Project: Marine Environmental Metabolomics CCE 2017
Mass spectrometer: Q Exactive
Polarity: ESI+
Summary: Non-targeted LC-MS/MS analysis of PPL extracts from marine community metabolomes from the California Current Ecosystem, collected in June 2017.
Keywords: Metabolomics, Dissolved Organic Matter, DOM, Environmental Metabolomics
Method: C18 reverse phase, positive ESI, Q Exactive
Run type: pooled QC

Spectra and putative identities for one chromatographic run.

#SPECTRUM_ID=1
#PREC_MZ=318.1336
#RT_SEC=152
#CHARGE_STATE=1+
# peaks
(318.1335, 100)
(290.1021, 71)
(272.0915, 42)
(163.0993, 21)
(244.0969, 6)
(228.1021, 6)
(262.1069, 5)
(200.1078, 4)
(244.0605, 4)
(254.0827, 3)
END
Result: Ion C17H20NO5+, likely [M+H]+ of C17H19NO5; structure open.
Assigned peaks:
  m/z 163.0993 C10H13NO+•
  m/z 200.1078 C13H14NO+
  m/z 228.1021 C14H14NO2+ (loss of C3H6O3)
  m/z 244.0605 C13H10NO4+ (loss of C4H10O)
  m/z 244.0969 C14H14NO3+ (loss of C3H6O2)
  m/z 254.0827 C15H12NO3+ (loss of C2H8O2)
  m/z 262.1069 C14H16NO4+ (loss of C3H4O)
  m/z 272.0915 C15H14NO4+ (loss of C2H6O)
  m/z 290.1021 C15H16NO5+ (loss of C2H4)
  m/z 318.1335 C17H20NO5+ (precursor)

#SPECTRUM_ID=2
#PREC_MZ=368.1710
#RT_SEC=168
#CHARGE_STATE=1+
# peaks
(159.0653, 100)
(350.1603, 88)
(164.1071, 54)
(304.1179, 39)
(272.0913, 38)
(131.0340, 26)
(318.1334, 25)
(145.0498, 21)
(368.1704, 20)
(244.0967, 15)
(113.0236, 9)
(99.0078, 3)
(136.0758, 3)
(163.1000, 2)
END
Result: Ion C18H26NO7+, likely [M+H]+ of C18H25NO7; structure open.
Assigned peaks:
  m/z 113.0236 C5H5O3+
  m/z 131.0340 C5H7O4+
  m/z 145.0498 C6H9O4+
  m/z 159.0653 C7H11O4+
  m/z 164.1071 C10H14NO+
  m/z 272.0913 C15H14NO4+ (loss of C3H12O3)
  m/z 304.1179 C16H18NO5+ (loss of C2H8O2)
  m/z 318.1334 C17H20NO5+ (loss of CH6O2)
  m/z 350.1603 C18H24NO6+ (loss of H2O)
  m/z 368.1704 C18H26NO7+ (precursor)

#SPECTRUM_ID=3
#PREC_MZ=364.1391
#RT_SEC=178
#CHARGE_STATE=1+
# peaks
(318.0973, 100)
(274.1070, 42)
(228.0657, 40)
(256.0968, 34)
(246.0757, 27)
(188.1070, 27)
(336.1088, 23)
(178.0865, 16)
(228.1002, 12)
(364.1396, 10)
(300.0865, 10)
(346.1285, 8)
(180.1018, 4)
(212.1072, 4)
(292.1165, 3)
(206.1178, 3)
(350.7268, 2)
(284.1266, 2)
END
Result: Ion C18H22NO7+, likely [M+H]+ of C18H21NO7; structure open.
Assigned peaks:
  m/z 178.0865 C10H12NO2+
  m/z 188.1070 C12H14NO+
  m/z 228.0657 C13H10NO3+
  m/z 228.1002 C11H16O5+•
  m/z 246.0757 C13H12NO4+
  m/z 256.0968 C15H14NO3+
  m/z 274.1070 C15H16NO4+ (loss of C3H6O3)
  m/z 300.0865 C16H14NO5+ (loss of C2H8O2)
  m/z 318.0973 C16H16NO6+ (loss of C2H6O)
  m/z 336.1088 C16H18NO7+ (loss of C2H4)
  m/z 346.1285 C18H20NO6+ (loss of H2O)
  m/z 364.1396 C18H22NO7+ (precursor)

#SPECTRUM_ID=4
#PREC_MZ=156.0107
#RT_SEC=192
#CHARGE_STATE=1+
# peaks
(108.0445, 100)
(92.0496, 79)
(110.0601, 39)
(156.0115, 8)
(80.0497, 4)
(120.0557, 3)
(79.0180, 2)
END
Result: C6H7NO3S, seen as [M+H-H2O]+; assigned to Sulfanilic acid, Nc1ccc(S(=O)(=O)O)cc1. Class: Benzene and substituted derivatives.
Assigned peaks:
  m/z 92.0496 C6H6N+ from *c1ccc(N)cc1
  m/z 108.0445 C6H6NO+ (loss of OS)
  m/z 156.0115 C6H6NO2S+ (precursor)
Chance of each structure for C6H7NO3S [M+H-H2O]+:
  Sulfanilic acid, Nc1ccc(S(=O)(=O)O)cc1 (0.96)
  something else (0.04)

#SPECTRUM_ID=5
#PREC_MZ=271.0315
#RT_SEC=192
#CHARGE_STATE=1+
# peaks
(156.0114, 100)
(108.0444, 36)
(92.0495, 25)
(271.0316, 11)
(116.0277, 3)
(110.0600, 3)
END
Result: C9H10N4O2S2, seen as [M+H]+. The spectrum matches sulfamethizole, Cc1nnc(NS(=O)(=O)c2ccc(N)cc2)s1 (MSI level 2).
Assigned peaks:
  m/z 92.0495 C6H6N+ from *c1ccc(N)cc1
  m/z 108.0444 C6H6NO+
  m/z 110.0600 C6H8NO+
  m/z 116.0277 C3H6N3S+
  m/z 156.0114 C6H6NO2S+ from *S(=O)(=O)c1ccc(N)cc1
  m/z 271.0316 C9H11N4O2S2+ (precursor)

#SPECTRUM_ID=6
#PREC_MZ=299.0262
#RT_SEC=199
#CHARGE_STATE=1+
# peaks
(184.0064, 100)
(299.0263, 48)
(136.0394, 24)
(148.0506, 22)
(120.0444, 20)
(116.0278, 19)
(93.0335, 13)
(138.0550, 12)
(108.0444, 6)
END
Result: Level 3: related to the [M+H]+ ion of sulfamethizole, Cc1nnc(NS(=O)(=O)c2ccc(N)cc2)s1, with +CO (+27.9949 Da). So [M+H]+ of C10H10N4O3S2. Treat the relationship as a lead only.
Assigned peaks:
  m/z 93.0335 C6H5O+
  m/z 108.0444 C6H6NO+
  m/z 116.0278 C3H6N3S+
  m/z 120.0444 C7H6NO+
  m/z 136.0394 C7H6NO2+
  m/z 138.0550 C7H8NO2+
  m/z 148.0506 C7H6N3O+
  m/z 184.0064 C7H6NO3S+
  m/z 299.0263 C10H11N4O3S2+ (precursor)

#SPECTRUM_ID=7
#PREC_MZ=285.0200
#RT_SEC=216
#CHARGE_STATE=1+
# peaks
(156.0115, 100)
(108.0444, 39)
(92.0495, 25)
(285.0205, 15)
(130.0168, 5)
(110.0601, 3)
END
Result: Putatively Sulfachloropyridazine (C10H9ClN4O2S, [M+H]+): Nc1ccc(S(=O)(=O)Nc2ccc(Cl)nn2)cc1 Stereochemistry is not determined.
Assigned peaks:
  m/z 92.0495 C6H6N+ from *c1ccc(N)cc1
  m/z 108.0444 C6H6NO+
  m/z 110.0601 C6H8NO+
  m/z 130.0168 C4H5ClN3+ from *Nc1ccc(Cl)nn1
  m/z 156.0115 C6H6NO2S+ from *S(=O)(=O)c1ccc(N)cc1
  m/z 285.0205 C10H10ClN4O2S+ (precursor)

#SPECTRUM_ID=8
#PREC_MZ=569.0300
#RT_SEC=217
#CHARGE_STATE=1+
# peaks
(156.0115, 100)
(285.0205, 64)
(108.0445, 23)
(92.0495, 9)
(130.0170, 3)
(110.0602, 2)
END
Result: Ion formula C20H19Cl2N8O4S2+; adduct and structure open.
Assigned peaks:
  m/z 92.0495 C6H6N+
  m/z 108.0445 C6H6NO+

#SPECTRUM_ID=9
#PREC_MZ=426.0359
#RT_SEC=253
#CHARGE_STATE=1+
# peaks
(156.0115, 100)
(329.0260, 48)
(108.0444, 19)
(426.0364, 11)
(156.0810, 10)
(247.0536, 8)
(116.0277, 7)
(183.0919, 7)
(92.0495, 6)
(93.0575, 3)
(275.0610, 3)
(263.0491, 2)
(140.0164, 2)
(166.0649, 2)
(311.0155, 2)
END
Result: Ion C15H16N5O4S3+, likely [M+H]+ of C15H15N5O4S3; structure open.
Assigned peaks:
  m/z 92.0495 C6H6N+
  m/z 108.0444 C6H6NO+
  m/z 116.0277 C3H6N3S+
  m/z 156.0115 C6H6NO2S+
  m/z 156.0810 C11H10N+
  m/z 247.0536 C12H11N2O2S+
  m/z 329.0260 C10H11N5O4S2+•
  m/z 426.0364 C15H16N5O4S3+ (precursor)
Chance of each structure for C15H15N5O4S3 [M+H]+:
  Cc1nnc(NS(=O)(=O)c2ccc(NS(=O)(=O)c3ccc(N)cc3)cc2)s1 (in silico) (0.22)
  something else (0.78)

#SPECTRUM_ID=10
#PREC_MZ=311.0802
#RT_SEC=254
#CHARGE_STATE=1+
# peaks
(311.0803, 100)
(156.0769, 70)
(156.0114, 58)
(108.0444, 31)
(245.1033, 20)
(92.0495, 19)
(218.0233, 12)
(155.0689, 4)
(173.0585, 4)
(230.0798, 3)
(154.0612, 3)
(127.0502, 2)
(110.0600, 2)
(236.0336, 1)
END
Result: Putatively Sulfadimethoxine (C12H14N4O4S, [M+H]+): O=S(=O)(Nc1cc(OC)nc(OC)n1)c1ccc(N)cc1. Belongs to Benzenoids > Benzene and substituted derivatives.
Assigned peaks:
  m/z 92.0495 C6H6N+ from *c1ccc(N)cc1
  m/z 108.0444 C6H6NO+
  m/z 110.0600 C6H8NO+
  m/z 127.0502 C5H7N2O2+
  m/z 154.0612 C6H8N3O2+ from *Nc1cc(OC)nc(OC)n1
  m/z 156.0114 C6H6NO2S+ from *S(=O)(=O)c1ccc(N)cc1
  m/z 156.0769 C6H10N3O2+ from *Nc1cc(OC)nc(OC)n1
  m/z 218.0233 C6H8N3O4S+ from *S(=O)(=O)Nc1cc(OC)nc(OC)n1
  m/z 245.1033 C12H13N4O2+ (loss of H2O2S)
  m/z 311.0803 C12H15N4O4S+ (precursor)

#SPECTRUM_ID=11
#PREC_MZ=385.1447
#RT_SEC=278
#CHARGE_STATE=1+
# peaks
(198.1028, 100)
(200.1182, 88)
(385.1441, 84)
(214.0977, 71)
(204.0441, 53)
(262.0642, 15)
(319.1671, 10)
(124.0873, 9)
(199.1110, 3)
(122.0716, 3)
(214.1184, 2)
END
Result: Ion C18H21N6O2S+, likely [M+H]+ of C18H20N6O2S; structure open. Class: Benzene and substituted derivatives.
Assigned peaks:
  m/z 124.0873 C6H10N3+
  m/z 200.1182 C12H14N3+
  m/z 214.0977 C12H12N3O+
  m/z 262.0642 C12H12N3O2S+
  m/z 319.1671 C18H19N6+ (loss of H2O2S)
  m/z 385.1441 C18H21N6O2S+ (precursor)
Chance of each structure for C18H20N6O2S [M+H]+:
  Cc1cc(C)nc(Nc2ccc(S(=O)(=O)Nc3nc(C)cc(C)n3)cc2)n1 (in silico) (0.23)
  something else (0.77)

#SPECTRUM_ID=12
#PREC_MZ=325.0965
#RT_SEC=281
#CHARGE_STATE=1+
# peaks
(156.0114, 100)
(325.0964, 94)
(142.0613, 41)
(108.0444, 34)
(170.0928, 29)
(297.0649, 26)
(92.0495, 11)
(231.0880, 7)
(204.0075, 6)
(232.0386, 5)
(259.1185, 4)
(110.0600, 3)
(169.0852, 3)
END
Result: Ion C13H17N4O4S+, likely [M+H]+ of C13H16N4O4S; structure open. Class: Benzene and substituted derivatives.
Assigned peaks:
  m/z 92.0495 C6H6N+
  m/z 108.0444 C6H6NO+
  m/z 142.0613 C5H8N3O2+
  m/z 156.0114 C6H6NO2S+
  m/z 170.0928 C7H12N3O2+
  m/z 204.0075 C5H6N3O4S+
  m/z 231.0880 C11H11N4O2+ (loss of C2H6O2S)
  m/z 232.0386 C7H10N3O4S+ (loss of C6H7N)
  m/z 297.0649 C11H13N4O4S+ (loss of C2H4)
  m/z 325.0964 C13H17N4O4S+ (precursor)
Chance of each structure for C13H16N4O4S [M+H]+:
  CCOc1nc(NS(=O)(=O)c2ccc(N)cc2)cc(OC)n1 (in silico) (0.09)
  CCOc1cc(NS(=O)(=O)c2ccc(N)cc2)nc(OC)n1 (in silico) (0.05)
  CCOc1cc(OC)nc(NS(=O)(=O)c2ccc(N)cc2)n1 (in silico) (0.03)
  something else (0.83)

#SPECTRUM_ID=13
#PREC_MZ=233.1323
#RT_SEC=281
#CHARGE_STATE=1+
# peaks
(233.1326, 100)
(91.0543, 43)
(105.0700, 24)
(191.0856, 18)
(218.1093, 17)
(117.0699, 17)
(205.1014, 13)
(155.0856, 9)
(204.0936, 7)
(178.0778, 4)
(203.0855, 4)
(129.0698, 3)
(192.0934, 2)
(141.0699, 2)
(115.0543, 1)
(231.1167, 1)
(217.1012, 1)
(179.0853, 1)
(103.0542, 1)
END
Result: Ion formula C18H17+; adduct and structure open.
Assigned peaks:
  m/z 91.0543 C7H7+
  m/z 105.0700 C8H9+
  m/z 117.0699 C9H9+
  m/z 129.0698 C10H9+
  m/z 141.0699 C11H9+ (loss of C7H8)
  m/z 155.0856 C12H11+ (loss of C6H6)
  m/z 178.0778 C14H10+•
  m/z 191.0856 C15H11+ (loss of C3H6)
  m/z 203.0855 C16H11+ (loss of C2H6)
  m/z 204.0936 C16H12+•
  m/z 205.1014 C16H13+ (loss of C2H4)
  m/z 218.1093 C17H14+•
  m/z 233.1326 C18H17+ (precursor)

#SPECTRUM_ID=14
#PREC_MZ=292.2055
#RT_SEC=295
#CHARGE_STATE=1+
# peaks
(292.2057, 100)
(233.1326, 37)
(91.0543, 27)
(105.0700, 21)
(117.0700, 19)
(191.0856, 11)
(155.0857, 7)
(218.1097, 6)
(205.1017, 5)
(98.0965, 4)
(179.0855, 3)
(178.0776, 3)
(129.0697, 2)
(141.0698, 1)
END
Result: Ion C21H26N+, likely [M+H]+ of C21H25N; structure open. Class: Dibenzocycloheptenes.
Assigned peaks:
  m/z 91.0543 C7H7+
  m/z 98.0965 C6H12N+
  m/z 105.0700 C8H9+
  m/z 117.0700 C9H9+
  m/z 129.0697 C10H9+
  m/z 155.0857 C12H11+
  m/z 179.0855 C14H11+
  m/z 191.0856 C15H11+
  m/z 205.1017 C16H13+ (loss of C5H13N)
  m/z 218.1097 C17H14+•
  m/z 233.1326 C18H17+ (loss of C3H9N)
  m/z 292.2057 C21H26N+ (precursor)
Chance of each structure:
  CCN(C)CCC=C1c2ccccc2CCc2ccccc21 as [M+H]+ (0.44)
  CC(C)NCCC=C1c2ccccc2CCc2ccccc21 as [M+H]+ (0.17)
  C[N+](C)(C)CCC=C1c2ccccc2CCc2ccccc21 as [M]+ (0.06)
  something else (0.33)

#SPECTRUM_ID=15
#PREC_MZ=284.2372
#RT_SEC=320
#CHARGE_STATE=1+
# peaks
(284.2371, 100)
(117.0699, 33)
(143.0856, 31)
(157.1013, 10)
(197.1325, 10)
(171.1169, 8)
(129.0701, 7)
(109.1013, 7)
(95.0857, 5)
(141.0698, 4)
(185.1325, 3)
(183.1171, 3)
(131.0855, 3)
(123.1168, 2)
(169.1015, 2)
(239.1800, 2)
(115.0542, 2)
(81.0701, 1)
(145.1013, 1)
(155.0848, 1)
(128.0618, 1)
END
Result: Ion formula C20H30N+; adduct and structure open.
Assigned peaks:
  m/z 81.0701 C6H9+
  m/z 95.0857 C7H11+
  m/z 109.1013 C8H13+
  m/z 115.0542 C9H7+
  m/z 117.0699 C9H9+
  m/z 123.1168 C9H15+
  m/z 129.0701 C10H9+
  m/z 131.0855 C10H11+
  m/z 141.0698 C11H9+
  m/z 143.0856 C11H11+
  m/z 145.1013 C11H13+
  m/z 157.1013 C12H13+
  m/z 169.1015 C13H13+
  m/z 171.1169 C13H15+
  m/z 183.1171 C14H15+
  m/z 185.1325 C14H17+ (loss of C6H13N)
  m/z 197.1325 C15H17+ (loss of C5H13N)
  m/z 239.1800 C18H23+ (loss of C2H7N)
  m/z 284.2371 C20H30N+ (precursor)

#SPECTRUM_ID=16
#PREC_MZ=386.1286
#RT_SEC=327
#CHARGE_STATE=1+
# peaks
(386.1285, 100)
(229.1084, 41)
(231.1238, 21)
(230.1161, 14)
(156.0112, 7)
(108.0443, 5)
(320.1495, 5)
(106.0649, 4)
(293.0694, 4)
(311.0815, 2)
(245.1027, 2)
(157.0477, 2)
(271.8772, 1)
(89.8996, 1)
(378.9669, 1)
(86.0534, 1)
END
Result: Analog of Sulfapyrazole (Cc1cc(NS(=O)(=O)c2ccc(N)cc2)n(-c2ccccc2)n1); mass difference +57.0215, +C2H3NO. So [M+H]+ of C18H19N5O3S. The formula is firmer than the structure.
Assigned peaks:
  m/z 106.0649 C7H8N+
  m/z 108.0443 C6H6NO+
  m/z 156.0112 C6H6NO2S+
  m/z 229.1084 C12H13N4O+
  m/z 230.1161 C12H14N4O+•
  m/z 231.1238 C12H15N4O+
  m/z 293.0694 C12H13N4O3S+ (loss of C6H7N)
  m/z 386.1285 C18H20N5O3S+ (precursor)

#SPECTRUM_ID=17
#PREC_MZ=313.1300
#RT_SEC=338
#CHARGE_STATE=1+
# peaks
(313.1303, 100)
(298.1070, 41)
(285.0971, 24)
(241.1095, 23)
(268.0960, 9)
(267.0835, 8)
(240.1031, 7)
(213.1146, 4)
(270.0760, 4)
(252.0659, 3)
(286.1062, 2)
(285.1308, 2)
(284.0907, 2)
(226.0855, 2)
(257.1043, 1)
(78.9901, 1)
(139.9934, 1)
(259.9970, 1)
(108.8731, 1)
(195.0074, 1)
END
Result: Formula C16H16N4O3 ([M+H]+), rings plus double bonds: 11. No structure assigned.
Assigned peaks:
  m/z 226.0855 C14H12NO2+ (loss of C2H5N3O)
  m/z 240.1031 C15H14NO2+ (loss of CH3N3O)
  m/z 241.1095 C13H13N4O+ (loss of C3H4O2)
  m/z 252.0659 C15H10NO3+ (loss of CH7N3)
  m/z 285.0971 C14H13N4O3+ (loss of C2H4)
  m/z 298.1070 C15H14N4O3+•
  m/z 313.1303 C16H17N4O3+ (precursor)

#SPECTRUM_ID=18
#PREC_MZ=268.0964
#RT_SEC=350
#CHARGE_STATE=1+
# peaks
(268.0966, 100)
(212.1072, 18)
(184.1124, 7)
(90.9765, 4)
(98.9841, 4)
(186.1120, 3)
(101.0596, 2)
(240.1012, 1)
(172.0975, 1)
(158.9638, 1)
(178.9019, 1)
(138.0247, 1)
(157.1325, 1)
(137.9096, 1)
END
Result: Ion formula C16H14NO3+; adduct and structure open. Class: Coumarins and derivatives.
Assigned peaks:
  m/z 184.1124 C13H14N+ (loss of C3O3)
  m/z 212.1072 C14H14NO+ (loss of C2O2)
  m/z 240.1012 C15H14NO2+ (loss of CO)
  m/z 268.0966 C16H14NO3+ (precursor)
Chance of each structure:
  Coumarin 343, O=C(O)c1cc2cc3c4c(c2oc1=O)CCCN4CCC3 as [M+H-H2O]+ (0.30)
  CCN1C(=Cc2c(O)c(=O)c2=O)C=Cc2ccccc21 as [M+H]+ (0.04)
  something else (0.66)
